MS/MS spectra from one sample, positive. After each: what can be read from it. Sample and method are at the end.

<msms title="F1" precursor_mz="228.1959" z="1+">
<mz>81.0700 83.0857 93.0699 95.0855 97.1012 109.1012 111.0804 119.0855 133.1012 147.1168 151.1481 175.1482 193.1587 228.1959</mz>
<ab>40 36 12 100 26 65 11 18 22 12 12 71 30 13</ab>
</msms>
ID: Composition C13H26NO2+; not identified further. Class: Fatty Acyls. Retention time: 8.2 min.
Assigned peaks: 81.0700 C6H9+ (C7H17NO2 lost); 83.0857 C6H11+ (C7H15NO2 lost); 93.0699 C7H9+ (C6H17NO2 lost); 95.0855 C7H11+ (C6H15NO2 lost); 97.1012 C7H13+ (C6H13NO2 lost); 109.1012 C8H13+ (C5H13NO2 lost); 111.0804 C7H11O+ (C6H15NO lost); 119.0855 C9H11+ (C4H15NO2 lost); 133.1012 C10H13+ (C3H13NO2 lost); 147.1168 C11H15+ (C2H11NO2 lost); 151.1481 C11H19+ (C2H7NO2 lost); 175.1482 C13H19+ (2 H2O + NH3 lost); 193.1587 C13H21O+ (H2O + NH3 lost); 228.1959 C13H26NO2+ (precursor)

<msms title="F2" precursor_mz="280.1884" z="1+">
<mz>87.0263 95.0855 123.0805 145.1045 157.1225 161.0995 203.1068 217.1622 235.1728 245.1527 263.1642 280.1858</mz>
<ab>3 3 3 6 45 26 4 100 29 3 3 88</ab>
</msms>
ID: No annotation. Retention time: 8.2 min.

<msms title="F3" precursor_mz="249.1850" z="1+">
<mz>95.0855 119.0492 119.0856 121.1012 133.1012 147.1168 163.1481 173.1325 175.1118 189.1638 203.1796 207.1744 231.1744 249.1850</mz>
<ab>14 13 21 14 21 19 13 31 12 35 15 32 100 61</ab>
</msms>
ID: Composition C16H25O2+; not identified further. Class: Prenol lipids. Retention time: 8.5 min.
Assigned peaks: 95.0855 C7H11+ (C9H14O2 lost); 119.0492 C8H7O+ (C8H18O lost); 119.0856 C9H11+ (C7H14O2 lost); 121.1012 C9H13+ (C7H12O2 lost); 133.1012 C10H13+ (C6H12O2 lost); 147.1168 C11H15+ (C5H10O2 lost); 163.1481 C12H19+ (C4H6O2 lost); 173.1325 C13H17+ (C3H8O2 lost); 175.1118 C12H15O+ (C4H10O lost); 189.1638 C14H21+ (C2H4O2 lost); 203.1796 C15H23+ (CH2O2 lost); 207.1744 C14H23O+ (C2H2O lost); 231.1744 C16H23O+ (H2O lost); 249.1850 C16H25O2+ (precursor)

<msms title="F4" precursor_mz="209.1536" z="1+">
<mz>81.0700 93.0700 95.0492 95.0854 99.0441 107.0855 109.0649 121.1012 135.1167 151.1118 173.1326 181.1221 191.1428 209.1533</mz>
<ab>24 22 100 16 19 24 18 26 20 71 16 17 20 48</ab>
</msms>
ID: Composition C13H21O2+; not identified further. Retention time: 8.6 min.
Assigned peaks: 81.0700 C6H9+ (C7H12O2 lost); 93.0700 C7H9+ (C6H12O2 lost); 95.0492 C6H7O+ (C7H14O lost); 95.0854 C7H11+ (C6H10O2 lost); 99.0441 C5H7O2+ (C8H14 lost); 107.0855 C8H11+ (C5H10O2 lost); 109.0649 C7H9O+ (C6H12O lost); 121.1012 C9H13+ (C4H8O2 lost); 135.1167 C10H15+ (C3H6O2 lost); 151.1118 C10H15O+ (C3H6O lost); 173.1326 C13H17+ (2 H2O lost); 181.1221 C11H17O2+ (C2H4 lost); 191.1428 C13H19O+ (H2O lost); 209.1533 C13H21O2+ (precursor)

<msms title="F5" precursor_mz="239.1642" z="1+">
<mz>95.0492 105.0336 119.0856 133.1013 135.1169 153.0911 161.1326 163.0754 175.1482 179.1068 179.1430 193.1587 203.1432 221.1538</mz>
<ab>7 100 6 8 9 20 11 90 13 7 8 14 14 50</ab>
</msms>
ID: Likely formula C14H22O3 ([M+H]+, ion C14H23O3+). Retention time: 8.1 min.
Assigned peaks: 95.0492 C6H7O+ (C8H16O2 lost); 105.0336 C7H5O+ (C7H18O2 lost); 119.0856 C9H11+ (C5H12O3 lost); 133.1013 C10H13+ (C4H10O3 lost); 135.1169 C10H15+ (C4H8O3 lost); 153.0911 C9H13O2+ (C5H10O lost); 161.1326 C12H17+ (C2H6O3 lost); 175.1482 C13H19+ (CH2O2 + H2O lost); 179.1068 C11H15O2+ (C3H8O lost); 179.1430 C12H19O+ (C2H4O2 lost); 193.1587 C13H21O+ (CH2O2 lost); 203.1432 C14H19O+ (2 H2O lost); 221.1538 C14H21O2+ (H2O lost)

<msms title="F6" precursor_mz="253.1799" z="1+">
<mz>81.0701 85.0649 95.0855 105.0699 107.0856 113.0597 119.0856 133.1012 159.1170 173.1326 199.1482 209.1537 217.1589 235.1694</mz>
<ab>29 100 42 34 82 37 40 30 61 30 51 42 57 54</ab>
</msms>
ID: Composition C15H25O3+; not identified further. Retention time: 8.3 min.
Assigned peaks: 81.0701 C6H9+ (C9H16O3 lost); 85.0649 C5H9O+ (C10H16O2 lost); 95.0855 C7H11+ (C8H14O3 lost); 105.0699 C8H9+ (C7H16O3 lost); 107.0856 C8H11+ (C7H14O3 lost); 113.0597 C6H9O2+ (C9H16O lost); 119.0856 C9H11+ (C6H14O3 lost); 133.1012 C10H13+ (C5H12O3 lost); 159.1170 C12H15+ (C3H10O3 lost); 173.1326 C13H17+ (C2H8O3 lost); 199.1482 C15H19+ (3 H2O lost); 209.1537 C13H21O2+ (C2H4O lost); 217.1589 C15H21O+ (2 H2O lost); 235.1694 C15H23O2+ (H2O lost)

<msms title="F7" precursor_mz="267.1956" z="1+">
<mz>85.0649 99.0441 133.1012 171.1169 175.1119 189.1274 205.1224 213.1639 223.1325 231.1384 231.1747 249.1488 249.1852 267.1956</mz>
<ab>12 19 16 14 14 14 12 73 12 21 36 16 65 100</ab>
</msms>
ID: Composition C16H27O3+; not identified further. Retention time: 7.8 min.
Assigned peaks: 85.0649 C5H9O+ (C11H18O2 lost); 99.0441 C5H7O2+ (C11H20O lost); 133.1012 C10H13+ (C6H14O3 lost); 171.1169 C13H15+ (C3H12O3 lost); 189.1274 C13H17O+ (C3H10O2 lost); 205.1224 C13H17O2+ (C3H10O lost); 213.1639 C16H21+ (3 H2O lost); 223.1325 C13H19O3+ (C3H8 lost); 231.1747 C16H23O+ (2 H2O lost); 249.1852 C16H25O2+ (H2O lost); 267.1956 C16H27O3+ (precursor)

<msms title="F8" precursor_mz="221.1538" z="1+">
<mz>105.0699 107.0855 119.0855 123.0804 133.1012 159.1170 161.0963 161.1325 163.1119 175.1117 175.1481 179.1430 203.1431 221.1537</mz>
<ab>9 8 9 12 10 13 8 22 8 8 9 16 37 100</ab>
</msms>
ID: Composition C14H21O2+; not identified further. Retention time: 8.3 min.
Assigned peaks: 105.0699 C8H9+ (C6H12O2 lost); 107.0855 C8H11+ (C6H10O2 lost); 119.0855 C9H11+ (C5H10O2 lost); 123.0804 C8H11O+ (C6H10O lost); 133.1012 C10H13+ (C4H8O2 lost); 159.1170 C12H15+ (C2H6O2 lost); 161.0963 C11H13O+ (C3H8O lost); 161.1325 C12H17+ (C2H4O2 lost); 163.1119 C11H15O+ (C3H6O lost); 175.1117 C12H15O+ (C2H6O lost); 175.1481 C13H19+ (CH2O2 lost); 179.1430 C12H19O+ (C2H2O lost); 203.1431 C14H19O+ (H2O lost); 221.1537 C14H21O2+ (precursor)

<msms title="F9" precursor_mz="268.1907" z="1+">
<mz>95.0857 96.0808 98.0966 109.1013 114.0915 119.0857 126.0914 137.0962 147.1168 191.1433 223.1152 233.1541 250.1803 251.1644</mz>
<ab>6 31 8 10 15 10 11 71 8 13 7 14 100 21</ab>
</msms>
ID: Composition C15H26NO3+; not identified further. Retention time: 8.0 min.
Assigned peaks: 95.0857 C7H11+ (C8H15NO3 lost); 96.0808 C6H10N+ (C9H16O3 lost); 98.0966 C6H12N+ (C9H14O3 lost); 109.1013 C8H13+ (C7H13NO3 lost); 114.0915 C6H12NO+ (C9H14O2 lost); 119.0857 C9H11+ (C6H15NO3 lost); 126.0914 C7H12NO+ (C8H14O2 lost); 137.0962 C9H13O+ (C6H13NO2 lost); 147.1168 C11H15+ (C4H11NO3 lost); 191.1433 C13H19O+ (C2H7NO2 lost); 233.1541 C15H21O2+ (H2O + NH3 lost); 250.1803 C15H24NO2+ (H2O lost); 251.1644 C15H23O3+ (NH3 lost)

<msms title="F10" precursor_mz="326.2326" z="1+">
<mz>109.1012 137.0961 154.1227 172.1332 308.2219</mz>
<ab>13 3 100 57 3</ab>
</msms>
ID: Composition C18H32NO4+; not identified further. Retention time: 7.9 min.
Assigned peaks: 109.1012 C8H13+; 154.1227 C9H16NO+ (C9H16O3 lost); 172.1332 C9H18NO2+ (C9H14O2 lost)

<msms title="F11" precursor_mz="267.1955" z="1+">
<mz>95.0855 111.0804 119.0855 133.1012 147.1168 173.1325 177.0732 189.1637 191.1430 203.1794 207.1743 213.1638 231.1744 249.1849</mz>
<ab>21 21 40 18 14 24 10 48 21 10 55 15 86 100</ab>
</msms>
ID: Likely formula C16H26O3 ([M+H]+, ion C16H27O3+). Retention time: 8.2 min.
Assigned peaks: 95.0855 C7H11+ (C9H16O3 lost); 111.0804 C7H11O+ (C9H16O2 lost); 119.0855 C9H11+ (C7H16O3 lost); 133.1012 C10H13+ (C6H14O3 lost); 147.1168 C11H15+ (C5H12O3 lost); 173.1325 C13H17+ (C3H10O3 lost); 189.1637 C14H21+ (C2H6O3 lost); 191.1430 C13H19O+ (C3H8O2 lost); 203.1794 C15H23+ (CH2O2 + H2O lost); 207.1743 C14H23O+ (C2H4O2 lost); 213.1638 C16H21+ (3 H2O lost); 231.1744 C16H23O+ (2 H2O lost); 249.1849 C16H25O2+ (H2O lost)

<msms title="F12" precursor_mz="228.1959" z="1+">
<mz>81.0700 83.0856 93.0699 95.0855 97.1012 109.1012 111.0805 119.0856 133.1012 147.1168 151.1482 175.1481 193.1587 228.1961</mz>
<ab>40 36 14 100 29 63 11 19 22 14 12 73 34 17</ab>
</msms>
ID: Composition C13H26NO2+; not identified further. Class: Fatty Acyls. Retention time: 8.4 min.
Assigned peaks: 81.0700 C6H9+ (C7H17NO2 lost); 83.0856 C6H11+ (C7H15NO2 lost); 93.0699 C7H9+ (C6H17NO2 lost); 95.0855 C7H11+ (C6H15NO2 lost); 97.1012 C7H13+ (C6H13NO2 lost); 109.1012 C8H13+ (C5H13NO2 lost); 111.0805 C7H11O+ (C6H15NO lost); 119.0856 C9H11+ (C4H15NO2 lost); 133.1012 C10H13+ (C3H13NO2 lost); 147.1168 C11H15+ (C2H11NO2 lost); 151.1482 C11H19+ (C2H7NO2 lost); 175.1481 C13H19+ (2 H2O + NH3 lost); 193.1587 C13H21O+ (H2O + NH3 lost); 228.1961 C13H26NO2+ (precursor)

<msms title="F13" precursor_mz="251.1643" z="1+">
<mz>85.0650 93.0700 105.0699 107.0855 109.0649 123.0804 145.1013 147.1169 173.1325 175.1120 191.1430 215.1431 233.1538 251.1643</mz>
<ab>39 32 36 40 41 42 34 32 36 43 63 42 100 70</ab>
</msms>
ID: Composition C15H23O3+; not identified further. Retention time: 7.8 min.
Assigned peaks: 85.0650 C5H9O+ (C10H14O2 lost); 93.0700 C7H9+ (C8H14O3 lost); 105.0699 C8H9+ (C7H14O3 lost); 107.0855 C8H11+ (C7H12O3 lost); 109.0649 C7H9O+ (C8H14O2 lost); 123.0804 C8H11O+ (C7H12O2 lost); 145.1013 C11H13+ (C4H10O3 lost); 147.1169 C11H15+ (C4H8O3 lost); 173.1325 C13H17+ (C2H6O3 lost); 175.1120 C12H15O+ (C3H8O2 lost); 191.1430 C13H19O+ (C2H4O2 lost); 215.1431 C15H19O+ (2 H2O lost); 233.1538 C15H21O2+ (H2O lost); 251.1643 C15H23O3+ (precursor)

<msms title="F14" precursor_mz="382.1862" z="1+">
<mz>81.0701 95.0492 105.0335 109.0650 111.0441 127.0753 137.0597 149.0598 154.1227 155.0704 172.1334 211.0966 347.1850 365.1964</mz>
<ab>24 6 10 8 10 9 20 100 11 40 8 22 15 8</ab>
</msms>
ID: Likely formula C19H24O7 ([M+NH4]+, ion C19H28NO7+). Retention time: 8.5 min.
Assigned peaks: 81.0701 C6H9+; 95.0492 C6H7O+; 105.0335 C7H5O+; 109.0650 C7H9O+; 111.0441 C6H7O2+; 127.0753 C7H11O2+; 137.0597 C8H9O2+; 149.0598 C9H9O2+; 154.1227 C9H16NO+; 155.0704 C8H11O3+; 172.1334 C9H18NO2+; 211.0966 C11H15O4+ (C8H13NO3 lost)

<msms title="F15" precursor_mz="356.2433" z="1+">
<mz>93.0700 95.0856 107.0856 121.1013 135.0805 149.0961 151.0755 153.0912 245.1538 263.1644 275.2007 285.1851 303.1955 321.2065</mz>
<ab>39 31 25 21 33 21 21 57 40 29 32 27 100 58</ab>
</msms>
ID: Composition C19H34NO5+; not identified further. Retention time: 8.2 min.
Assigned peaks: 93.0700 C7H9+; 95.0856 C7H11+; 107.0856 C8H11+; 121.1013 C9H13+; 135.0805 C9H11O+; 149.0961 C10H13O+; 151.0755 C9H11O2+; 153.0912 C9H13O2+; 245.1538 C16H21O2+ (C3H13NO3 lost); 263.1644 C16H23O3+ (C3H11NO2 lost); 275.2007 C18H27O2+ (CH7NO3 lost); 285.1851 C19H25O2+ (H9NO3 lost); 303.1955 C19H27O3+ (2 H2O + NH3 lost); 321.2065 C19H29O4+ (H2O + NH3 lost)

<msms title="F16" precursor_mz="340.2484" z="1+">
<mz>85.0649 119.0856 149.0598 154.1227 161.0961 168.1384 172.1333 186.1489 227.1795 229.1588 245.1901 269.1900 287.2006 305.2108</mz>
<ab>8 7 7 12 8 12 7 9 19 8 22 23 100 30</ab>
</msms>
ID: Likely formula C19H30O4 ([M+NH4]+, ion C19H34NO4+). Retention time: 8.5 min.
Assigned peaks: 85.0649 C5H9O+; 119.0856 C9H11+; 149.0598 C9H9O2+ (C10H25NO2 lost); 154.1227 C9H16NO+ (C10H18O3 lost); 161.0961 C11H13O+ (C8H21NO3 lost); 168.1384 C10H18NO+ (C9H16O3 lost); 172.1333 C9H18NO2+ (C10H16O2 lost); 186.1489 C10H20NO2+ (C9H14O2 lost); 227.1795 C17H23+ (C2H11NO4 lost); 229.1588 C16H21O+ (C3H13NO3 lost); 245.1901 C17H25O+ (C2H9NO3 lost); 269.1900 C19H25O+ (H9NO3 lost); 287.2006 C19H27O2+ (2 H2O + NH3 lost); 305.2108 C19H29O3+ (H2O + NH3 lost)

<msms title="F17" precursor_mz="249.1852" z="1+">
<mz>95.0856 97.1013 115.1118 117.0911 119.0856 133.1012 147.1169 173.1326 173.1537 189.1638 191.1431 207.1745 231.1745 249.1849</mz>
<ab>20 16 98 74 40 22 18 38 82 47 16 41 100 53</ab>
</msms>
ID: Composition C16H25O2+; not identified further. Retention time: 8.2 min.
Assigned peaks: 95.0856 C7H11+ (C9H14O2 lost); 97.1013 C7H13+ (C9H12O2 lost); 115.1118 C7H15O+ (C9H10O lost); 117.0911 C6H13O2+ (C10H12 lost); 119.0856 C9H11+ (C7H14O2 lost); 133.1012 C10H13+ (C6H12O2 lost); 147.1169 C11H15+ (C5H10O2 lost); 173.1326 C13H17+ (C3H8O2 lost); 173.1537 C10H21O2+ (C6H4 lost); 189.1638 C14H21+ (C2H4O2 lost); 191.1431 C13H19O+ (C3H6O lost); 207.1745 C14H23O+ (C2H2O lost); 231.1745 C16H23O+ (H2O lost); 249.1849 C16H25O2+ (precursor)

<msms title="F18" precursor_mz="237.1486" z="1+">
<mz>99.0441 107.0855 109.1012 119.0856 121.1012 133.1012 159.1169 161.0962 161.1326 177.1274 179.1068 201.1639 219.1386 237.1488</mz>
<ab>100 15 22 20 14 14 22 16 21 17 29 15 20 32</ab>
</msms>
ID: Composition C14H21O3+; not identified further. Retention time: 8.3 min.
Assigned peaks: 99.0441 C5H7O2+ (C9H14O lost); 107.0855 C8H11+ (C6H10O3 lost); 109.1012 C8H13+ (C6H8O3 lost); 119.0856 C9H11+ (C5H10O3 lost); 121.1012 C9H13+ (C5H8O3 lost); 133.1012 C10H13+ (C4H8O3 lost); 159.1169 C12H15+ (C2H6O3 lost); 161.0962 C11H13O+ (C3H8O2 lost); 161.1326 C12H17+ (C2H4O3 lost); 177.1274 C12H17O+ (C2H4O2 lost); 179.1068 C11H15O2+ (C3H6O lost); 219.1386 C14H19O2+ (H2O lost); 237.1488 C14H21O3+ (precursor)

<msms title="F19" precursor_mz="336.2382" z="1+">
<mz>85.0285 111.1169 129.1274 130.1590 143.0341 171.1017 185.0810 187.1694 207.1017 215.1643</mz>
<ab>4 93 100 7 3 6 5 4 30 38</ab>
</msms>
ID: Likely formula C16H30O6 ([M+NH4]+, ion C16H34NO6+). Retention time: 8.3 min.
Assigned peaks: 85.0285 C4H5O2+; 111.1169 C8H15+; 129.1274 C8H17O+; 171.1017 C9H15O3+ (C7H19NO3 lost); 215.1643 C12H23O3+ (C4H11NO3 lost)

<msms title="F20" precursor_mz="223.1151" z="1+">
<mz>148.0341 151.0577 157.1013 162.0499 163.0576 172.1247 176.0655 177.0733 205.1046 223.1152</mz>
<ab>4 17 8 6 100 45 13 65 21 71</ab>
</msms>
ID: Composition C13H19OS+; not identified further. Class: Thiophenols. Retention time: 8.0 min.
Assigned peaks: 151.0577 C9H11S+ (C4H8O lost); 157.1013 C12H13+ (CH6OS lost); 163.0576 C10H11S+ (C3H8O lost); 172.1247 C13H16+•; 176.0655 C11H12S+•; 177.0733 C11H13S+ (C2H6O lost); 205.1046 C13H17S+ (H2O lost); 223.1152 C13H19OS+ (precursor)

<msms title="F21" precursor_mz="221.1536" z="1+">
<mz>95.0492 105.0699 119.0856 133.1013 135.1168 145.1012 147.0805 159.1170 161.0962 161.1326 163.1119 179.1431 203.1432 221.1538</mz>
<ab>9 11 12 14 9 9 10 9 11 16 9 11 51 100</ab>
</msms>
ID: Composition C14H21O2+; not identified further. Retention time: 8.0 min.
Assigned peaks: 95.0492 C6H7O+ (C8H14O lost); 105.0699 C8H9+ (C6H12O2 lost); 119.0856 C9H11+ (C5H10O2 lost); 133.1013 C10H13+ (C4H8O2 lost); 135.1168 C10H15+ (C4H6O2 lost); 145.1012 C11H13+ (C3H8O2 lost); 147.0805 C10H11O+ (C4H10O lost); 159.1170 C12H15+ (C2H6O2 lost); 161.0962 C11H13O+ (C3H8O lost); 161.1326 C12H17+ (C2H4O2 lost); 163.1119 C11H15O+ (C3H6O lost); 179.1431 C12H19O+ (C2H2O lost); 203.1432 C14H19O+ (H2O lost); 221.1538 C14H21O2+ (precursor)

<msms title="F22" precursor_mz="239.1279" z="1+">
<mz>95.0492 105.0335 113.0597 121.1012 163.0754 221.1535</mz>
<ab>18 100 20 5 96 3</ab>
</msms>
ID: Likely formula C13H18O4 ([M+H]+, ion C13H19O4+). Class: Benzene and substituted derivatives. Retention time: 7.8 min.
Assigned peaks: 95.0492 C6H7O+ (C7H12O3 lost); 105.0335 C7H5O+ (C6H14O3 lost); 113.0597 C6H9O2+ (C7H10O2 lost); 121.1012 C9H13+ (C4H6O4 lost); 163.0754 C10H11O2+ (C3H8O2 lost)

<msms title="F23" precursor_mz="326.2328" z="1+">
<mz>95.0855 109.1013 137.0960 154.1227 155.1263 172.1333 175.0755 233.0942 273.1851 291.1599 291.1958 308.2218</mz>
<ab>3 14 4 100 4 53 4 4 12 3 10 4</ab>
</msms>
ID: Composition C18H32NO4+; not identified further. Retention time: 7.8 min.
Assigned peaks: 109.1013 C8H13+; 154.1227 C9H16NO+ (C9H16O3 lost); 172.1333 C9H18NO2+ (C9H14O2 lost); 175.0755 C11H11O2+ (C7H21NO2 lost); 273.1851 C18H25O2+ (2 H2O + NH3 lost); 291.1958 C18H27O3+ (H2O + NH3 lost)

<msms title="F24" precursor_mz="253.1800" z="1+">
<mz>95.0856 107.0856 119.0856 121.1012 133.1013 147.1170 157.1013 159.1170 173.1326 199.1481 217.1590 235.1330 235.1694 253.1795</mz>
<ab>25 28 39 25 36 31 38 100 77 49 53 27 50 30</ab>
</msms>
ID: Likely formula C15H24O3 ([M+H]+, ion C15H25O3+). Retention time: 7.8 min.
Assigned peaks: 95.0856 C7H11+ (C8H14O3 lost); 107.0856 C8H11+ (C7H14O3 lost); 119.0856 C9H11+ (C6H14O3 lost); 121.1012 C9H13+ (C6H12O3 lost); 133.1013 C10H13+ (C5H12O3 lost); 147.1170 C11H15+ (C4H10O3 lost); 157.1013 C12H13+ (C3H12O3 lost); 159.1170 C12H15+ (C3H10O3 lost); 173.1326 C13H17+ (C2H8O3 lost); 199.1481 C15H19+ (3 H2O lost); 217.1590 C15H21O+ (2 H2O lost); 235.1694 C15H23O2+ (H2O lost); 253.1795 C15H25O3+ (precursor)

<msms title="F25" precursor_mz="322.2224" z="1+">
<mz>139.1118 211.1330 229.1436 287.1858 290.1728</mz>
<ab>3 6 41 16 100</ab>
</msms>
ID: Likely formula C15H28O6 ([M+NH4]+, ion C15H32NO6+). Retention time: 7.9 min.
Assigned peaks: 211.1330 C12H19O3+ (C3H13NO3 lost); 229.1436 C12H21O4+ (C3H11NO2 lost); 287.1858 C15H27O5+ (H2O + NH3 lost)

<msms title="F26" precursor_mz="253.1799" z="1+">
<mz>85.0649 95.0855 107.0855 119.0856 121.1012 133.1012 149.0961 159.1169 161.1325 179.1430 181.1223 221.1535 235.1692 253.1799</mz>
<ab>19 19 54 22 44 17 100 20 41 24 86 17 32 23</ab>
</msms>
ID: Composition C15H25O3+; not identified further. Retention time: 8.4 min.
Assigned peaks: 85.0649 C5H9O+ (C10H16O2 lost); 95.0855 C7H11+ (C8H14O3 lost); 107.0855 C8H11+ (C7H14O3 lost); 119.0856 C9H11+ (C6H14O3 lost); 121.1012 C9H13+ (C6H12O3 lost); 133.1012 C10H13+ (C5H12O3 lost); 149.0961 C10H13O+ (C5H12O2 lost); 159.1169 C12H15+ (C3H10O3 lost); 161.1325 C12H17+ (C3H8O3 lost); 179.1430 C12H19O+ (C3H6O2 lost); 181.1223 C11H17O2+ (C4H8O lost); 221.1535 C14H21O2+ (CH4O lost); 235.1692 C15H23O2+ (H2O lost); 253.1799 C15H25O3+ (precursor)

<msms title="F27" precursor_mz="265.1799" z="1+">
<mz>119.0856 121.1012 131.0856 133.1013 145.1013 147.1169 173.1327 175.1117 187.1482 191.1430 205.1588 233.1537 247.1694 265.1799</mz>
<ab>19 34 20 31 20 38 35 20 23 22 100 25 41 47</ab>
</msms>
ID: Composition C16H25O3+; not identified further. Retention time: 8.3 min.
Assigned peaks: 119.0856 C9H11+ (C7H14O3 lost); 121.1012 C9H13+ (C7H12O3 lost); 131.0856 C10H11+ (C6H14O3 lost); 133.1013 C10H13+ (C6H12O3 lost); 145.1013 C11H13+ (C5H12O3 lost); 147.1169 C11H15+ (C5H10O3 lost); 173.1327 C13H17+ (C3H8O3 lost); 175.1117 C12H15O+ (C4H10O2 lost); 187.1482 C14H19+ (C2H6O3 lost); 191.1430 C13H19O+ (C3H6O2 lost); 205.1588 C14H21O+ (C2H4O2 lost); 233.1537 C15H21O2+ (CH4O lost); 247.1694 C16H23O2+ (H2O lost); 265.1799 C16H25O3+ (precursor)

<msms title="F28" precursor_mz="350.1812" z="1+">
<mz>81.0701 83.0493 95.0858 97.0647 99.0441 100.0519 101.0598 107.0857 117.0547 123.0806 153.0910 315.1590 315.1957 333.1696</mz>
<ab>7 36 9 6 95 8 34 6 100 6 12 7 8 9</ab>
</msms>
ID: Composition C15H28NO8+; not identified further. Retention time: 8.4 min.
Assigned peaks: 81.0701 C6H9+; 83.0493 C5H7O+; 95.0858 C7H11+; 97.0647 C6H9O+; 99.0441 C5H7O2+; 101.0598 C5H9O2+; 107.0857 C8H11+; 117.0547 C5H9O3+; 123.0806 C8H11O+; 153.0910 C9H13O2+ (C6H15NO6 lost)

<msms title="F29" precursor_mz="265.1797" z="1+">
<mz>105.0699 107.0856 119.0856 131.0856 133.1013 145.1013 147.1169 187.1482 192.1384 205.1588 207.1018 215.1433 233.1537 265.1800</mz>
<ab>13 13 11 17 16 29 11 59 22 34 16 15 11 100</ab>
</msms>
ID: Composition C16H25O3+; not identified further. Retention time: 8.0 min.
Assigned peaks: 105.0699 C8H9+ (C8H16O3 lost); 107.0856 C8H11+ (C8H14O3 lost); 119.0856 C9H11+ (C7H14O3 lost); 131.0856 C10H11+ (C6H14O3 lost); 133.1013 C10H13+ (C6H12O3 lost); 145.1013 C11H13+ (C5H12O3 lost); 147.1169 C11H15+ (C5H10O3 lost); 187.1482 C14H19+ (C2H6O3 lost); 205.1588 C14H21O+ (C2H4O2 lost); 207.1018 C12H15O3+ (C4H10 lost); 215.1433 C15H19O+ (CH6O2 lost); 233.1537 C15H21O2+ (CH4O lost); 265.1800 C16H25O3+ (precursor)

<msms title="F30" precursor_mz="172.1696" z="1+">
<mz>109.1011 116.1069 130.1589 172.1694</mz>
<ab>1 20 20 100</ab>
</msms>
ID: Likely formula C10H21NO ([M+H]+, ion C10H22NO+). Class: Carboxylic acids and derivatives. Retention time: 8.5 min.
Possible structures for C10H21NO [M+H]+ (probability): N,N-Dibutylacetamide, CCCCN(CCCC)C(C)=O, p=0.17; something else, p=0.83
Assigned peaks: 116.1069 C6H14NO+ (C4H8 lost); 130.1589 C8H20N+ (C2H2O lost); 172.1694 C10H22NO+ (precursor)

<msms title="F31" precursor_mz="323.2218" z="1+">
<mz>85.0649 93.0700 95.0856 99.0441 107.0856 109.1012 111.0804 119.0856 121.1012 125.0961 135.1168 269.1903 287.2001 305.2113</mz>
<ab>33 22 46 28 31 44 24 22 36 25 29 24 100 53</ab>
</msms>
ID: Composition C19H31O4+; not identified further. Retention time: 8.3 min.
Assigned peaks: 85.0649 C5H9O+; 93.0700 C7H9+; 95.0856 C7H11+; 99.0441 C5H7O2+; 107.0856 C8H11+; 109.1012 C8H13+; 111.0804 C7H11O+; 119.0856 C9H11+; 121.1012 C9H13+; 125.0961 C8H13O+ (C11H18O3 lost); 135.1168 C10H15+ (C9H16O4 lost); 269.1903 C19H25O+ (3 H2O lost); 287.2001 C19H27O2+ (2 H2O lost); 305.2113 C19H29O3+ (H2O lost)

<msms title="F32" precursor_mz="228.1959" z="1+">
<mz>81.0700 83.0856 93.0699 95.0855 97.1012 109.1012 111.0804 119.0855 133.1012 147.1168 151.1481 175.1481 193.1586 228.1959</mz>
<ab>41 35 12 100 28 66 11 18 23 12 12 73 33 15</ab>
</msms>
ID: Composition C13H26NO2+; not identified further. Class: Fatty Acyls. Retention time: 8.3 min.
Assigned peaks: 81.0700 C6H9+ (C7H17NO2 lost); 83.0856 C6H11+ (C7H15NO2 lost); 93.0699 C7H9+ (C6H17NO2 lost); 95.0855 C7H11+ (C6H15NO2 lost); 97.1012 C7H13+ (C6H13NO2 lost); 109.1012 C8H13+ (C5H13NO2 lost); 111.0804 C7H11O+ (C6H15NO lost); 119.0855 C9H11+ (C4H15NO2 lost); 133.1012 C10H13+ (C3H13NO2 lost); 147.1168 C11H15+ (C2H11NO2 lost); 151.1481 C11H19+ (C2H7NO2 lost); 175.1481 C13H19+ (2 H2O + NH3 lost); 193.1586 C13H21O+ (H2O + NH3 lost); 228.1959 C13H26NO2+ (precursor)

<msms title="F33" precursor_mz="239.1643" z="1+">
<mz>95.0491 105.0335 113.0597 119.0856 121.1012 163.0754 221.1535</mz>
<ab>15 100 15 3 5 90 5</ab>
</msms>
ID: Composition C14H23O3+; not identified further. Retention time: 7.9 min.
Assigned peaks: 95.0491 C6H7O+ (C8H16O2 lost); 105.0335 C7H5O+ (C7H18O2 lost); 113.0597 C6H9O2+ (C8H14O lost); 121.1012 C9H13+ (C5H10O3 lost); 221.1535 C14H21O2+ (H2O lost)

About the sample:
Source given for the study: environmental samples
Acquired on: Q Exactive
Study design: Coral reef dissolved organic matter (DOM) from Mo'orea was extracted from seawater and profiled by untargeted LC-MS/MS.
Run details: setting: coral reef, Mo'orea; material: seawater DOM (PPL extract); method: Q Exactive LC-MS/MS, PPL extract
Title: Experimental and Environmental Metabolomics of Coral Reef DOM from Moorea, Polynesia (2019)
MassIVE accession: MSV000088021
